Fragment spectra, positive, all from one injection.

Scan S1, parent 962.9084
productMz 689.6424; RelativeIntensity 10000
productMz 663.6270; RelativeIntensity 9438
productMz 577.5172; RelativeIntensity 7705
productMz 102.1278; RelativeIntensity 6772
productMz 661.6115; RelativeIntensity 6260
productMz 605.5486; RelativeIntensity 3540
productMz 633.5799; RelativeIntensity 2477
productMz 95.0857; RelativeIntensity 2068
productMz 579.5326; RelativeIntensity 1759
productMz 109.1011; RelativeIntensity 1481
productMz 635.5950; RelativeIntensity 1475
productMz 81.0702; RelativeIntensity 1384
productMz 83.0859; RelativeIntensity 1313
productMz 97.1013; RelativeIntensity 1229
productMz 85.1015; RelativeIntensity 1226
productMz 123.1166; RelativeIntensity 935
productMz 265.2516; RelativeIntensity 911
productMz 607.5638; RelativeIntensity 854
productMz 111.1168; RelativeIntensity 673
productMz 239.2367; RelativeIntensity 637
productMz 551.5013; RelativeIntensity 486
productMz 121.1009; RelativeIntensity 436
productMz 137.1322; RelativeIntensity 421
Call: Ion formula C61H120NO6+; adduct and structure open. Likely class: Glycerolipids. Eluted at 1067 s. Collision energy 25.
Annotated peaks: 689.6424 C45H85O4+; 663.6270 C43H83O4+; 661.6115 C43H81O4+; 633.5799 C41H77O4+; 605.5486 C39H73O4+; 239.2367 C16H31O+; 137.1322 C10H17+; 123.1166 C9H15+; 121.1009 C9H13+; 111.1168 C8H15+; 109.1011 C8H13+; 97.1013 C7H13+; 95.0857 C7H11+; 85.1015 C6H13+; 83.0859 C6H11+; 81.0702 C6H9+

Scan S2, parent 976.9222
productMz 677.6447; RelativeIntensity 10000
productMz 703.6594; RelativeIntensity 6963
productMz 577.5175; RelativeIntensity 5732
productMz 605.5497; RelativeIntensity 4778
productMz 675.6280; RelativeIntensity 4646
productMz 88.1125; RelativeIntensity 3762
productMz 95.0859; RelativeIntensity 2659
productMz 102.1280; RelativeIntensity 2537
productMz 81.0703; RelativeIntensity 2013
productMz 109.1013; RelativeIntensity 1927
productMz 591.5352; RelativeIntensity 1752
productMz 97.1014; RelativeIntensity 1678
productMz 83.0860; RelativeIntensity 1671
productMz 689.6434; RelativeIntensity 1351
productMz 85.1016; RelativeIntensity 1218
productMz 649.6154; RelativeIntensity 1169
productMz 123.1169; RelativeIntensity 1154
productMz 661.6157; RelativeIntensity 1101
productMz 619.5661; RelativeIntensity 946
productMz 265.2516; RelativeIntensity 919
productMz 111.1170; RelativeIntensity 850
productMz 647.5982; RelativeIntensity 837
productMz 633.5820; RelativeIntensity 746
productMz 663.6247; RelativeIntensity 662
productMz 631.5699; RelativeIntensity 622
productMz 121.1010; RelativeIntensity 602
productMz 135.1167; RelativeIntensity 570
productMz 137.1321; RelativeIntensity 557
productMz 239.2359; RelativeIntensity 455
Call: Ion formula C62H122NO6+; adduct and structure open. Likely class: Glycerolipids. Eluted at 1073 s. Collision energy 25.
Annotated peaks: 703.6594 C46H87O4+; 689.6434 C45H85O4+; 677.6447 C44H85O4+; 675.6280 C44H83O4+; 661.6157 C43H81O4+; 649.6154 C42H81O4+; 647.5982 C42H79O4+; 633.5820 C41H77O4+; 619.5661 C40H75O4+; 605.5497 C39H73O4+; 591.5352 C38H71O4+; 577.5175 C37H69O4+; 137.1321 C10H17+; 135.1167 C10H15+; 123.1169 C9H15+; 121.1010 C9H13+; 111.1170 C8H15+; 109.1013 C8H13+; 97.1014 C7H13+; 95.0859 C7H11+; 85.1016 C6H13+; 83.0860 C6H11+; 81.0703 C6H9+

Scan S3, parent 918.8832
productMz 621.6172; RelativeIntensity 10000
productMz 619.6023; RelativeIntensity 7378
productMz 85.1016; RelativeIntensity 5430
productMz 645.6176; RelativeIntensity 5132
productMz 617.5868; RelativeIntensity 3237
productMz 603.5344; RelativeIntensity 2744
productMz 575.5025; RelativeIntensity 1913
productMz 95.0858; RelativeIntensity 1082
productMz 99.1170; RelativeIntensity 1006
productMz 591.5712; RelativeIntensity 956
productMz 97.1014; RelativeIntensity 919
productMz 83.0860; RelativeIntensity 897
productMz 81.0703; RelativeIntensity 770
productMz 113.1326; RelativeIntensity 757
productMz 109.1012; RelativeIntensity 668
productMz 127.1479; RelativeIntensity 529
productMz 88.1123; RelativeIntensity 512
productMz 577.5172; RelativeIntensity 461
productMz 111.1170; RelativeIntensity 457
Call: Ion formula C59H116NO5+; adduct and structure open. Likely class: Glycerolipids. Eluted at 1064 s. Collision energy 25.
Annotated peaks: 645.6176 C43H81O3+; 621.6172 C41H81O3+; 619.6023 C41H79O3+; 617.5868 C41H77O3+; 591.5712 C39H75O3+; 127.1479 C9H19+; 113.1326 C8H17+; 111.1170 C8H15+; 109.1012 C8H13+; 99.1170 C7H15+; 97.1014 C7H13+; 95.0858 C7H11+; 85.1016 C6H13+; 83.0860 C6H11+; 81.0703 C6H9+

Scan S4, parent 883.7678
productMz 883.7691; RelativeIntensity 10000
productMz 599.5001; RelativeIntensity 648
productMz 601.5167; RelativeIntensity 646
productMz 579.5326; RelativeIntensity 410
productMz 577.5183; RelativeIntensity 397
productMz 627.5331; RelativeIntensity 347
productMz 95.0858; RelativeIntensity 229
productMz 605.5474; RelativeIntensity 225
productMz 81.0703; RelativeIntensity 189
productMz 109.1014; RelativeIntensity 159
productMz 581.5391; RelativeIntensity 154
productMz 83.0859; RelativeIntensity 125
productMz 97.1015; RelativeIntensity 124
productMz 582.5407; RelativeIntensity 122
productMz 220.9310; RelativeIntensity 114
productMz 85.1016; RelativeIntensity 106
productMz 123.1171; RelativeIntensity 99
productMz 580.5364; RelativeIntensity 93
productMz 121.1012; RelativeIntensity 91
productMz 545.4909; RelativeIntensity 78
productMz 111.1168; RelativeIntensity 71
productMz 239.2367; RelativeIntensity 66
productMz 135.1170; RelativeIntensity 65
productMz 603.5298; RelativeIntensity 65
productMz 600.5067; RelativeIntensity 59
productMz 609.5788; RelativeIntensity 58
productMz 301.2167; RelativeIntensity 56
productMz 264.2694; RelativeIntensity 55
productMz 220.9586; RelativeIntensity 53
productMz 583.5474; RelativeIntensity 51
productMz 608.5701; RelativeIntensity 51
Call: Ion C55H104NaO6+, likely [M+Na]+ of C55H104O6; structure open. Likely class: Glycerolipids. Eluted at 1071 s. Collision energy 25.
Annotated peaks: 883.7691 C55H104NaO6+ precursor; 627.5331 C39H72NaO4+; 605.5474 C37H74NaO4+; 601.5167 C37H70NaO4+; 599.5001 C37H68NaO4+; 583.5474 C40H71O2+; 579.5326 C35H72NaO4+; 545.4909 C34H66NaO3+; 301.2167 C20H29O2+; 239.2367 C16H31O+; 135.1170 C10H15+; 123.1171 C9H15+; 121.1012 C9H13+; 111.1168 C8H15+; 109.1014 C8H13+; 97.1015 C7H13+; 95.0858 C7H11+; 85.1016 C6H13+; 83.0859 C6H11+; 81.0703 C6H9+

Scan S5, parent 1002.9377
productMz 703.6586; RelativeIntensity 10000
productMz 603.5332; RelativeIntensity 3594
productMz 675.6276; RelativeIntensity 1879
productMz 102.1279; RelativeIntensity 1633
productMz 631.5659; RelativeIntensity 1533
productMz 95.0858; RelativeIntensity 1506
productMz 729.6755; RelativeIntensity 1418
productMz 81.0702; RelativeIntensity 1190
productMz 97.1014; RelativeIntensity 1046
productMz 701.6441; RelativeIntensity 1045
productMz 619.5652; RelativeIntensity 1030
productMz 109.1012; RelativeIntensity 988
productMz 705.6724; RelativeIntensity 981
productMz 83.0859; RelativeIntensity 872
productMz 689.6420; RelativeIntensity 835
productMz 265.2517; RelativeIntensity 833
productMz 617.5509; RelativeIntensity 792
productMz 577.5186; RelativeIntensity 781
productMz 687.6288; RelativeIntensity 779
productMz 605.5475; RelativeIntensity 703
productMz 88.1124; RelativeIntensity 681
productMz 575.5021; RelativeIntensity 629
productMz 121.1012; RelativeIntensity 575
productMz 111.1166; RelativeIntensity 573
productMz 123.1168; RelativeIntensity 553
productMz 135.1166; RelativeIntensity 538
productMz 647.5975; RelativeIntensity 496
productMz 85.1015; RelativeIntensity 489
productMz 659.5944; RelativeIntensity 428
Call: Ion formula C64H124NO6+; adduct and structure open. Likely class: Glycerolipids. Eluted at 1072 s. Collision energy 25.
Annotated peaks: 729.6755 C48H89O4+; 703.6586 C46H87O4+; 701.6441 C46H85O4+; 687.6288 C45H83O4+; 675.6276 C44H83O4+; 647.5975 C42H79O4+; 631.5659 C41H75O4+; 619.5652 C40H75O4+; 617.5509 C40H73O4+; 603.5332 C39H71O4+; 577.5186 C37H69O4+; 575.5021 C37H67O4+; 135.1166 C10H15+; 123.1168 C9H15+; 121.1012 C9H13+; 111.1166 C8H15+; 109.1012 C8H13+; 97.1014 C7H13+; 95.0858 C7H11+; 85.1015 C6H13+; 83.0859 C6H11+; 81.0702 C6H9+

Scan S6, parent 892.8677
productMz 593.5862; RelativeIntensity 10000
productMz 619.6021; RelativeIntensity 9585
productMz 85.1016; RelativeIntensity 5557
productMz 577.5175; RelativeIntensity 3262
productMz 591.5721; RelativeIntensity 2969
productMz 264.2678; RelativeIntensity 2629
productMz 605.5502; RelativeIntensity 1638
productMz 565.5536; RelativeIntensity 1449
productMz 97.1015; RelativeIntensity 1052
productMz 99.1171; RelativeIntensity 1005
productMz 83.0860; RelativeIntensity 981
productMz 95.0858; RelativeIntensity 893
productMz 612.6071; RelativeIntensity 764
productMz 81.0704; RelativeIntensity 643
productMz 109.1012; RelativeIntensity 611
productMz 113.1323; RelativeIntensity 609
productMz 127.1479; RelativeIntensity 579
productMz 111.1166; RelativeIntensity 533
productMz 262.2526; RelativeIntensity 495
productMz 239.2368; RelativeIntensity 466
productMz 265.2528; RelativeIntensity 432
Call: Tentative: TG O-54:1 (C57H110O5, [M+NH4]+). Eluted at 1064 s. Collision energy 25.
Annotated peaks: 619.6021 C41H79O3+; 593.5862 C39H77O3+; 239.2368 C16H31O+; 127.1479 C9H19+; 113.1323 C8H17+; 111.1166 C8H15+; 109.1012 C8H13+; 99.1171 C7H15+; 97.1015 C7H13+; 95.0858 C7H11+; 85.1016 C6H13+; 83.0860 C6H11+

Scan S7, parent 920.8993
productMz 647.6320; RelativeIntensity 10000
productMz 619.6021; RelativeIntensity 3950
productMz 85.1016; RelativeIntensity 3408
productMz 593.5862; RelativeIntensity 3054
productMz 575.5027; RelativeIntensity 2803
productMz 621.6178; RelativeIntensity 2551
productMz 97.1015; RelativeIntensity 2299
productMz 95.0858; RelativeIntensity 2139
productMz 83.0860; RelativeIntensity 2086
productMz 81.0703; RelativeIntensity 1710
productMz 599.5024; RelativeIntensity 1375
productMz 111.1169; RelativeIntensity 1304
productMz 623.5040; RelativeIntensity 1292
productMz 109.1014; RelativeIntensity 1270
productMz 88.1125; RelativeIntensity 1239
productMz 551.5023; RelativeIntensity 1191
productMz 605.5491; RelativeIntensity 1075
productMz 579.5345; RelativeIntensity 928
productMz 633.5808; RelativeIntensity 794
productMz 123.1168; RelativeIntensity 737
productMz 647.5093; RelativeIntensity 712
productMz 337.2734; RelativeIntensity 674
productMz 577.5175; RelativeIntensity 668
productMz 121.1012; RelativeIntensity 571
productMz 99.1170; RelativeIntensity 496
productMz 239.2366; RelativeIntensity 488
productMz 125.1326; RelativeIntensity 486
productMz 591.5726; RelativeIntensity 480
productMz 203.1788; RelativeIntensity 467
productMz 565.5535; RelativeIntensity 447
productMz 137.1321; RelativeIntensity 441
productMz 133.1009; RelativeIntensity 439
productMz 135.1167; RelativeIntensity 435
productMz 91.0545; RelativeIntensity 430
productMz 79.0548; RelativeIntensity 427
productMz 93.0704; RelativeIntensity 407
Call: Ion formula probably C59H118NO5+. Eluted at 1074 s. Collision energy 25.
Annotated peaks: 647.6320 C43H83O3+; 621.6178 C41H81O3+; 619.6021 C41H79O3+; 593.5862 C39H77O3+; 591.5726 C39H75O3+; 579.5345 C37H71O4+; 551.5023 C35H67O4+; 337.2734 C21H37O3+; 239.2366 C16H31O+; 203.1788 C15H23+; 137.1321 C10H17+; 135.1167 C10H15+; 133.1009 C10H13+; 125.1326 C9H17+; 123.1168 C9H15+; 121.1012 C9H13+; 111.1169 C8H15+; 109.1014 C8H13+; 99.1170 C7H15+; 97.1015 C7H13+; 95.0858 C7H11+; 93.0704 C7H9+; 91.0545 C7H7+; 85.1016 C6H13+; 83.0860 C6H11+; 81.0703 C6H9+; 79.0548 C6H7+

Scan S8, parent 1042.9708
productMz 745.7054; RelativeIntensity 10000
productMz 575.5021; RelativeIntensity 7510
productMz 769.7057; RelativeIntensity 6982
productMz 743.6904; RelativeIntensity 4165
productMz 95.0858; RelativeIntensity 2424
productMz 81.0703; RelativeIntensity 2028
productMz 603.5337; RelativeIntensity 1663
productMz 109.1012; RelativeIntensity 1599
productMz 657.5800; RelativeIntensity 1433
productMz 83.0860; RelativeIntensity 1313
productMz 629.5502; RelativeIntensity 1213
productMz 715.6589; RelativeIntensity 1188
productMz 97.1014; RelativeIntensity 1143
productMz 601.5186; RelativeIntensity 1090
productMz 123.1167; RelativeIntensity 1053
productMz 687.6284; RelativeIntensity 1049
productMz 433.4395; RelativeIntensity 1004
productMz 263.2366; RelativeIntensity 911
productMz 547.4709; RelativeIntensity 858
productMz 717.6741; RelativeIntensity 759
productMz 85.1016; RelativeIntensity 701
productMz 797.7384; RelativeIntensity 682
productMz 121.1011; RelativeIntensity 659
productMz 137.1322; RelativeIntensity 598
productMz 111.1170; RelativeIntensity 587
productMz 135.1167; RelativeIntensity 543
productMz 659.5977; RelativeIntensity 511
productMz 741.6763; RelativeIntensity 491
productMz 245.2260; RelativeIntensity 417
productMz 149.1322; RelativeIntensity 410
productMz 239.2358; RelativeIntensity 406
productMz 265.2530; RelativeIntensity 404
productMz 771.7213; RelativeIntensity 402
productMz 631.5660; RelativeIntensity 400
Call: Ion formula probably C67H128NO6+. Eluted at 1078 s. Collision energy 25.
Annotated peaks: 797.7384 C53H97O4+; 771.7213 C51H95O4+; 769.7057 C51H93O4+; 745.7054 C49H93O4+; 743.6904 C49H91O4+; 741.6763 C49H89O4+; 717.6741 C47H89O4+; 715.6589 C47H87O4+; 687.6284 C45H83O4+; 659.5977 C43H79O4+; 657.5800 C43H77O4+; 631.5660 C41H75O4+; 629.5502 C41H73O4+; 603.5337 C39H71O4+; 601.5186 C39H69O4+; 575.5021 C37H67O4+; 433.4395 C30H57O+; 265.2530 C18H33O+; 263.2366 C18H31O+; 245.2260 C18H29+; 149.1322 C11H17+; 137.1322 C10H17+; 135.1167 C10H15+; 123.1167 C9H15+; 121.1011 C9H13+; 111.1170 C8H15+; 109.1012 C8H13+; 97.1014 C7H13+; 95.0858 C7H11+; 85.1016 C6H13+; 83.0860 C6H11+; 81.0703 C6H9+

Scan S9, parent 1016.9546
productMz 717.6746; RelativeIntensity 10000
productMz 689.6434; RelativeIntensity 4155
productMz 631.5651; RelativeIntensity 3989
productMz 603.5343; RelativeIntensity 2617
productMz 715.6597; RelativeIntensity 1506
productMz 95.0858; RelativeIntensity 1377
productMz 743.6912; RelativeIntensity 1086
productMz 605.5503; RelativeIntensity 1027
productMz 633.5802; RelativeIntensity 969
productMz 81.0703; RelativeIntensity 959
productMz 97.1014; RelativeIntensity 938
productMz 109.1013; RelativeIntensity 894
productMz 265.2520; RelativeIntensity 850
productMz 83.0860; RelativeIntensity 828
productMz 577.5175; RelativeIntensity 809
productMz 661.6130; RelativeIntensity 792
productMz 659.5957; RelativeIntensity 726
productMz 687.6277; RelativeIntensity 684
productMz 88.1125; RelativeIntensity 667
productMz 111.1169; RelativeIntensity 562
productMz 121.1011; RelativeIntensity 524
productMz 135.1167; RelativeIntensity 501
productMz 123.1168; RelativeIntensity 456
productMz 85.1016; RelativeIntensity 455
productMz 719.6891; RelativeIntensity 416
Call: Lipid: TG 62:2 (C65H122O6, [M+NH4]+). Eluted at 1077 s. Collision energy 25.
Annotated peaks: 743.6912 C49H91O4+; 719.6891 C47H91O4+; 717.6746 C47H89O4+; 715.6597 C47H87O4+; 689.6434 C45H85O4+; 687.6277 C45H83O4+; 661.6130 C43H81O4+; 659.5957 C43H79O4+; 633.5802 C41H77O4+; 631.5651 C41H75O4+; 605.5503 C39H73O4+; 603.5343 C39H71O4+; 577.5175 C37H69O4+; 265.2520 C18H33O+; 135.1167 C10H15+; 123.1168 C9H15+; 121.1011 C9H13+; 111.1169 C8H15+; 109.1013 C8H13+; 97.1014 C7H13+; 95.0858 C7H11+; 88.1125 C5H14N+; 85.1016 C6H13+; 83.0860 C6H11+; 81.0703 C6H9+

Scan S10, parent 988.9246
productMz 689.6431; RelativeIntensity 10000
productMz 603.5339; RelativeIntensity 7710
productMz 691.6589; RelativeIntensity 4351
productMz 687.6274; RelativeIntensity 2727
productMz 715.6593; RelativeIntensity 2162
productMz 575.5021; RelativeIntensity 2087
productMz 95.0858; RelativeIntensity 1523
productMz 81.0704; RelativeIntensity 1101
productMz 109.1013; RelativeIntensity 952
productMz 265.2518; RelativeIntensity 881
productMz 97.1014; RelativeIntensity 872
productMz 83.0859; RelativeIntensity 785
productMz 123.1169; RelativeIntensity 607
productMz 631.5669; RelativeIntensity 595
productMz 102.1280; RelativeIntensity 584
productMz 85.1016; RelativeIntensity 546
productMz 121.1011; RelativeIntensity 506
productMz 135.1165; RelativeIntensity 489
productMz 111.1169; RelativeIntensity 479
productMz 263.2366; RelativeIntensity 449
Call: [M+NH4]+ of TG 60:2, C63H118O6 (rule-based lipid annotation). Eluted at 1070 s. Collision energy 25.
Annotated peaks: 715.6593 C47H87O4+; 691.6589 C45H87O4+; 689.6431 C45H85O4+; 687.6274 C45H83O4+; 631.5669 C41H75O4+; 603.5339 C39H71O4+; 575.5021 C37H67O4+; 263.2366 C18H31O+; 135.1165 C10H15+; 123.1169 C9H15+; 121.1011 C9H13+; 111.1169 C8H15+; 109.1013 C8H13+; 102.1280 C6H16N+; 97.1014 C7H13+; 95.0858 C7H11+; 85.1016 C6H13+; 83.0859 C6H11+; 81.0704 C6H9+

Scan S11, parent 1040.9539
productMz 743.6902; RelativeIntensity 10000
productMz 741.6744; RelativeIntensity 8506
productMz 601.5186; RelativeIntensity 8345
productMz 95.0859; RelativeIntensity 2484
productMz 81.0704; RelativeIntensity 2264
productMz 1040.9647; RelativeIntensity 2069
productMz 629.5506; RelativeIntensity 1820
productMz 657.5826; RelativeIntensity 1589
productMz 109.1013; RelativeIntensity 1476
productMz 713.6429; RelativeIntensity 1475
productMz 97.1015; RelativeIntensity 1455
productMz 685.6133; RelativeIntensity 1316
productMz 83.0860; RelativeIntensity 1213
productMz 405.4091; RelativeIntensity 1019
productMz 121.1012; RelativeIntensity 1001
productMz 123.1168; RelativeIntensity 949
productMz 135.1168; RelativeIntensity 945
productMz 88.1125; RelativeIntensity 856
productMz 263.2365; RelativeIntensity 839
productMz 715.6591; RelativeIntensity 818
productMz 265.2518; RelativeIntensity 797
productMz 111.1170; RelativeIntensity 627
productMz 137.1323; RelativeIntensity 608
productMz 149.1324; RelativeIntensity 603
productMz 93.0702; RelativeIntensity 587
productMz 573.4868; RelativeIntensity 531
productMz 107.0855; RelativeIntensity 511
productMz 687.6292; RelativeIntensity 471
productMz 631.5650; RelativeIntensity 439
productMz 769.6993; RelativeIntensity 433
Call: Ion formula C67H126NO6+; adduct and structure open. Likely class: Glycerolipids. Eluted at 1066 s. Collision energy 25.
Annotated peaks: 1040.9647 C67H126NO6+ precursor; 743.6902 C49H91O4+; 741.6744 C49H89O4+; 715.6591 C47H87O4+; 713.6429 C47H85O4+; 687.6292 C45H83O4+; 685.6133 C45H81O4+; 657.5826 C43H77O4+; 631.5650 C41H75O4+; 629.5506 C41H73O4+; 601.5186 C39H69O4+; 573.4868 C37H65O4+; 405.4091 C28H53O+; 263.2365 C18H31O+; 149.1324 C11H17+; 137.1323 C10H17+; 135.1168 C10H15+; 123.1168 C9H15+; 121.1012 C9H13+; 111.1170 C8H15+; 109.1013 C8H13+; 107.0855 C8H11+; 97.1015 C7H13+; 95.0859 C7H11+; 93.0702 C7H9+; 83.0860 C6H11+; 81.0704 C6H9+

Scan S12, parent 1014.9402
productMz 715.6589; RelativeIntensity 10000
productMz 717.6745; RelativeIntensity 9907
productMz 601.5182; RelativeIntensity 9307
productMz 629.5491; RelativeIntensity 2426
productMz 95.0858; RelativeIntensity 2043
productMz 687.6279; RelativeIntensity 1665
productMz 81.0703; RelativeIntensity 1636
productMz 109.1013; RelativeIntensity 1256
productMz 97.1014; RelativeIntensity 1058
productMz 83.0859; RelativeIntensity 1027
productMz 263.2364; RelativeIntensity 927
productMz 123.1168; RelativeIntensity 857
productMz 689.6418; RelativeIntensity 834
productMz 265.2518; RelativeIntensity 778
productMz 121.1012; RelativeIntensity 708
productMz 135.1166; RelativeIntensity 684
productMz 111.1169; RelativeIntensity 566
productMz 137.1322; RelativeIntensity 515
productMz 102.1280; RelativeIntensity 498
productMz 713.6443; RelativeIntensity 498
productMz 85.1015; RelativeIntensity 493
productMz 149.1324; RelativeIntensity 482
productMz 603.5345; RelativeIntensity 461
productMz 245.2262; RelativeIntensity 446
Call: Level 3: TG 62:3 | C65H120O6 | [M+NH4]+. Eluted at 1070 s. Collision energy 25.
Annotated peaks: 717.6745 C47H89O4+; 715.6589 C47H87O4+; 713.6443 C47H85O4+; 687.6279 C45H83O4+; 629.5491 C41H73O4+; 603.5345 C39H71O4+; 601.5182 C39H69O4+; 263.2364 C18H31O+; 245.2262 C18H29+; 149.1324 C11H17+; 137.1322 C10H17+; 135.1166 C10H15+; 123.1168 C9H15+; 121.1012 C9H13+; 111.1169 C8H15+; 109.1013 C8H13+; 102.1280 C6H16N+; 97.1014 C7H13+; 95.0858 C7H11+; 85.1015 C6H13+; 83.0859 C6H11+; 81.0703 C6H9+

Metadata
Organism or sample type: Mus musculus
Mass spectrometer: Thermo Q Exactive Plus Orbitrap
Study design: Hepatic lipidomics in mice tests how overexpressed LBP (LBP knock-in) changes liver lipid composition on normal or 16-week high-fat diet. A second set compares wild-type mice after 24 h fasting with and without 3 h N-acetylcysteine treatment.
Sample metadata: material: liver; genotype: wild type; treatment: 24 h fasting, no NAC; method: positive mode, reversed phase C18; chromatography: Reversed phase; ACQUITY UPLC CSH C18 (100 x 2.1mm,1.7um)
Project: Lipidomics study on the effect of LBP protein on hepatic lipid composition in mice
